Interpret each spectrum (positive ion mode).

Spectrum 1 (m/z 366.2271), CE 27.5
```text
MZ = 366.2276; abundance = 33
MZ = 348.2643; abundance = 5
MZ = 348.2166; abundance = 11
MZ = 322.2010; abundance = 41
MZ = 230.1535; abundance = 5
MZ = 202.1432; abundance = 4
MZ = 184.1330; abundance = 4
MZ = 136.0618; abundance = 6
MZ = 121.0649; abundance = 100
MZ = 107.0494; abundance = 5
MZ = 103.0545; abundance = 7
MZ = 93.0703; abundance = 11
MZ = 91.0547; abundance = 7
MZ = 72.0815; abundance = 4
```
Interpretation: Ion formula C20H32NO5+; adduct and structure open.
Assigned peaks: 366.2276 C20H32NO5+ precursor; 184.1330 C10H18NO2+; 136.0618 C4H10NO4+; 121.0649 C8H9O+; 107.0494 C7H7O+; 103.0545 C8H7+; 93.0703 C7H9+; 91.0547 C7H7+

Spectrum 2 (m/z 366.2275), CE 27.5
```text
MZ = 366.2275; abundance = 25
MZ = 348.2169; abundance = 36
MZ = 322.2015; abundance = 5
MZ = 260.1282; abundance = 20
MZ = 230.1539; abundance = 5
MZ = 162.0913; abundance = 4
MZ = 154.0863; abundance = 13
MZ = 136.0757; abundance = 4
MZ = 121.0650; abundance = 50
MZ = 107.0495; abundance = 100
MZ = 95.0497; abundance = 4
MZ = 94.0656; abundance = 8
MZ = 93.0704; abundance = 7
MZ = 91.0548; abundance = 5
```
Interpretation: Ion formula C20H32NO5+; adduct and structure open.
Assigned peaks: 366.2275 C20H32NO5+ precursor; 348.2169 C20H30NO4+; 322.2015 C18H28NO4+; 230.1539 C15H20NO+; 154.0863 C8H12NO2+; 136.0757 C8H10NO+; 121.0650 C8H9O+; 107.0495 C7H7O+; 94.0656 C6H8N+; 93.0704 C7H9+; 91.0548 C7H7+

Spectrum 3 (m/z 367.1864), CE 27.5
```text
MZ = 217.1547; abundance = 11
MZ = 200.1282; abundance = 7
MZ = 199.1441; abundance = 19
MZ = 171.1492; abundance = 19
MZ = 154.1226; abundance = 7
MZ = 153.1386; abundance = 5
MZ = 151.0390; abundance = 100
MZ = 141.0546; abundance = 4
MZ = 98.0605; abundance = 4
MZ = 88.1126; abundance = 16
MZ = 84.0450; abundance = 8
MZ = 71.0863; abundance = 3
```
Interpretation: Best ion formula, uncertain: C18H27N2O6+.
Assigned peaks: 217.1547 C10H21N2O3+; 200.1282 C10H18NO3+; 199.1441 C10H19N2O2+; 171.1492 C9H19N2O+; 154.1226 C9H16NO+; 153.1386 C9H17N2+; 151.0390 C8H7O3+; 141.0546 C7H9O3+; 88.1126 C5H14N+; 84.0450 C4H6NO+

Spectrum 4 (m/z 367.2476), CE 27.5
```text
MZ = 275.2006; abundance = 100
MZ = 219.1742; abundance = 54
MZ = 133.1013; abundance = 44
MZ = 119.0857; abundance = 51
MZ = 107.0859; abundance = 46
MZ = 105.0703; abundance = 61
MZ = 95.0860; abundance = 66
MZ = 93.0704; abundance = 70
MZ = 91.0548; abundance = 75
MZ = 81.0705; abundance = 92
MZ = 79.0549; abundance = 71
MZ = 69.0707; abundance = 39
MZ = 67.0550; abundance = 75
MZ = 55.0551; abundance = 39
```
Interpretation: Ion formula C21H35O5+; adduct and structure open.
Assigned peaks: 275.2006 C18H27O2+; 219.1742 C15H23O+; 133.1013 C10H13+; 119.0857 C9H11+; 107.0859 C8H11+; 105.0703 C8H9+; 95.0860 C7H11+; 93.0704 C7H9+; 91.0548 C7H7+; 81.0705 C6H9+; 79.0549 C6H7+; 69.0707 C5H9+; 67.0550 C5H7+; 55.0551 C4H7+

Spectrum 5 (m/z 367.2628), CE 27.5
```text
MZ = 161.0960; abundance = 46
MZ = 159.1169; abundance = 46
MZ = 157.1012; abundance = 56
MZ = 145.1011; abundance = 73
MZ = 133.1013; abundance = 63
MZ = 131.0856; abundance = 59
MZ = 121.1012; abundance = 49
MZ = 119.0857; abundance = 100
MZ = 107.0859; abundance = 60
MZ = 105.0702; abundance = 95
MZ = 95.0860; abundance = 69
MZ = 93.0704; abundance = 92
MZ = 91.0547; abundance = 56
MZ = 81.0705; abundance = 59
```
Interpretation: Ion formula C25H35O2+; adduct and structure open. Class: Prenol lipids.
Assigned peaks: 161.0960 C11H13O+; 159.1169 C12H15+; 157.1012 C12H13+; 145.1011 C11H13+; 133.1013 C10H13+; 131.0856 C10H11+; 121.1012 C9H13+; 119.0857 C9H11+; 107.0859 C8H11+; 105.0702 C8H9+; 95.0860 C7H11+; 93.0704 C7H9+; 91.0547 C7H7+; 81.0705 C6H9+

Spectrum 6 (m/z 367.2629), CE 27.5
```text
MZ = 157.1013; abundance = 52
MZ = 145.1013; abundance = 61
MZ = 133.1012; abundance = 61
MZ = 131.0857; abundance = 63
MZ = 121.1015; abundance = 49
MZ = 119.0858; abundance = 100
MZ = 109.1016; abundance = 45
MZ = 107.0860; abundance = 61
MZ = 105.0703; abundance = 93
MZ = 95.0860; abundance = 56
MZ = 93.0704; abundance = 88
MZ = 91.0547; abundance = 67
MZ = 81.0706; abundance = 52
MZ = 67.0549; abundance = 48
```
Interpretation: Ion formula C25H35O2+; adduct and structure open. Class: Prenol lipids.
Assigned peaks: 157.1013 C12H13+; 145.1013 C11H13+; 133.1012 C10H13+; 131.0857 C10H11+; 121.1015 C9H13+; 119.0858 C9H11+; 109.1016 C8H13+; 107.0860 C8H11+; 105.0703 C8H9+; 95.0860 C7H11+; 93.0704 C7H9+; 91.0547 C7H7+; 81.0706 C6H9+; 67.0549 C5H7+

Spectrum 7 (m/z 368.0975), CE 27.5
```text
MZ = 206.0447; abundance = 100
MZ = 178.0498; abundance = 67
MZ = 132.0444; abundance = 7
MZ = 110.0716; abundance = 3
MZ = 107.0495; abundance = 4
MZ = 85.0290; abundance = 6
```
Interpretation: Ion formula C16H18NO9+; adduct and structure open.
Assigned peaks: 206.0447 C10H8NO4+; 178.0498 C9H8NO3+; 132.0444 C8H6NO+; 107.0495 C7H7O+; 85.0290 C4H5O2+

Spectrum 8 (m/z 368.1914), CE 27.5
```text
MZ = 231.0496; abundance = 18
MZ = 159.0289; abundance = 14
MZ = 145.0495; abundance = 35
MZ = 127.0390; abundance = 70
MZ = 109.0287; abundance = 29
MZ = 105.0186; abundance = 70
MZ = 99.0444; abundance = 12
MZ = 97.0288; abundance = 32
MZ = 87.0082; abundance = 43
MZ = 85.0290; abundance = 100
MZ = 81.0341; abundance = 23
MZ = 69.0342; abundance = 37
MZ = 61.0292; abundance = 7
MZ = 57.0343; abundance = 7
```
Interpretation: C15H30NO9+; most likely C15H26O9 as [M+NH4]+. No structure assigned. Class: Fatty Acyls.
Possible structures for C15H26O9 [M+NH4]+ (probability): CCCCCCOC1OC(COC(=O)CC(=O)O)C(O)C(O)C1O (in silico): 18%; not listed: 82%
Assigned peaks: 159.0289 C6H7O5+; 145.0495 C6H9O4+; 127.0390 C6H7O3+; 109.0287 C6H5O2+; 105.0186 C3H5O4+; 99.0444 C5H7O2+; 97.0288 C5H5O2+; 87.0082 C3H3O3+; 85.0290 C4H5O2+; 81.0341 C5H5O+; 69.0342 C4H5O+; 61.0292 C2H5O2+; 57.0343 C3H5O+

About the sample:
Study organism: Cucurbita moschata
MS platform: Q Exactive
Project: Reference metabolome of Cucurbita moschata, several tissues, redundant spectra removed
